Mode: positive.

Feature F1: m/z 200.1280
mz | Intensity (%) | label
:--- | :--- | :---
81.0701 | 2.6 | C6H9+
84.0446 | 1.8 | C4H6NO+
84.0810 | 1.3 | C5H10N+
85.0286 | 3.7 | C4H5O2+
88.1122 | 5.0 | C5H14N+
93.0702 | 1.4 | C7H9+
95.0857 | 1.8 | C7H11+
102.0550 | 2.9 | C4H8NO2+ (loss of C6H10O)
105.0700 | 3.4 | C8H9+ (loss of C2H9NO3)
112.0757 | 1.4 | C6H10NO+ (loss of C4H8O2)
112.1122 | 7.1 | C7H14N+ (loss of C3H4O3)
123.0805 | 1.7 | C8H11O+ (loss of C2H7NO2)
124.0759 | 1.3 | C7H10NO+ (loss of C3H8O2)
126.0551 | 2.3 | C6H8NO2+ (loss of C4H10O)
128.9507 | 1.7 | 
130.0499 | 23.5 | C5H8NO3+ (loss of C5H10)
140.0705 | 3.3 | C7H10NO2+ (loss of C3H8O)
141.0914 | 1.4 | C8H13O2+ (loss of C2H5NO)
154.0854 | 2.4 | C8H12NO2+ (loss of C2H6O)
154.1227 | 2.3 | C9H16NO+ (loss of CH2O2)
172.0751 | 1.5 | 
172.1331 | 2.6 | C9H18NO2+ (loss of CO)
182.0454 | 2.7 | 
182.0795 | 1.6 | 
182.1172 | 6.0 | C10H16NO2+ (loss of H2O)
182.1535 | 1.9 | 
187.0172 | 1.9 | 
200.1280 | 100.0 | C10H18NO3+ precursor
Result: Ion formula C10H18NO3+; adduct and structure open. Confidence 0.99. It comes off at 3.2 min.

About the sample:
Source given for the study: environmental samples
Instrument: Q Exactive
Study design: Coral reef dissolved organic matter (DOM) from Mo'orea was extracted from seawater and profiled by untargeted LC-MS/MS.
Setting: coral reef, Mo'orea
Material: seawater DOM (PPL extract)
Method: Q Exactive LC-MS/MS, PPL extract
Dataset: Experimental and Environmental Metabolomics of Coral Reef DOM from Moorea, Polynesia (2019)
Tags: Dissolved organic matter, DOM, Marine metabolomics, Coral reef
